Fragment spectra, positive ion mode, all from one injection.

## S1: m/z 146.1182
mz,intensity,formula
84.0445,100,C4H6NO+ (C3H10O lost)
84.0810,15,C5H10N+ (C2H6O2 lost)
85.0267,2,
85.0774,3,
86.0307,3,
87.0441,11,C4H7O2+ (C3H9N lost)
91.0496,3,
102.0551,9,C4H8NO2+ (C3H8 lost)
103.0430,4,
130.0512,17,
137.0362,3,
146.1189,5,C7H16NO2+ (precursor)
Best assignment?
The ion is C7H16NO2+. Retention 0.5 min.

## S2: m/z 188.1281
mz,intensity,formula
76.9953,16,
79.0538,39,C6H7+
81.0336,25,C5H5O+
81.0686,45,C6H9+
83.0850,100,C6H11+
91.0531,15,C7H7+ (C2H11NO3 lost)
95.0874,15,
97.1032,45,
100.1112,40,C6H14N+ (C3H4O3 lost)
105.0440,14,
107.0815,17,
116.0495,25,
117.0683,14,
124.1137,24,C8H14N+ (CH2O2 + H2O lost)
125.0978,33,C8H13O+ (CH5NO2 lost)
126.1001,18,
130.0765,14,
135.0807,42,C9H11O+ (2 H2O + NH3 lost)
142.1279,32,
152.1125,27,
153.0877,22,
170.1185,57,C9H16NO2+ (H2O lost)
Annotation?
The ion is C9H18NO3+. Retention 2.5 min.
Structure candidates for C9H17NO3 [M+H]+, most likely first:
8-amino-7-oxononanoic acid, CC(N)C(=O)CCCCCC(=O)O, p=10%
9-amino-9-oxononanoic acid, NC(=O)CCCCCCCC(=O)O, p=6%
9-amino-8-oxononanoic acid, NCC(=O)CCCCCCC(=O)O, p=3%
none of these, p=81%

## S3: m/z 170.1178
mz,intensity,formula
79.0539,79,C6H7+ (C3H9NO2 lost)
81.0333,21,C5H5O+ (C4H11NO lost)
81.0687,100,C6H9+ (C3H7NO2 lost)
83.0844,18,C6H11+ (C3H5NO2 lost)
91.0565,19,
95.0497,62,C6H7O+ (C3H9NO lost)
100.1114,10,C6H14N+ (C3H2O2 lost)
101.0286,11,
107.0718,12,
109.0630,17,
125.0956,19,C8H13O+ (CH3NO lost)
128.0632,15,
132.0819,10,
135.9654,9,
137.0472,12,
137.0712,9,
138.0200,11,
142.1214,14,C8H16NO+ (CO lost)
151.0749,9,
155.0480,9,
156.0497,10,
170.1152,12,
Annotation?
The ion is C9H16NO2+. Possibly formed in the source. Retention 2.5 min.

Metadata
Species: Mus musculus
Mass spectrometer: maXis
Preparation in this study: Two-step extraction: 50% methanol then 3:1 dichloromethane:methanol. Kinetex C8 50x2.1 mm column, water and acetonitrile with 0.1% formic acid, maXis QTOF mass spectrometer.
Study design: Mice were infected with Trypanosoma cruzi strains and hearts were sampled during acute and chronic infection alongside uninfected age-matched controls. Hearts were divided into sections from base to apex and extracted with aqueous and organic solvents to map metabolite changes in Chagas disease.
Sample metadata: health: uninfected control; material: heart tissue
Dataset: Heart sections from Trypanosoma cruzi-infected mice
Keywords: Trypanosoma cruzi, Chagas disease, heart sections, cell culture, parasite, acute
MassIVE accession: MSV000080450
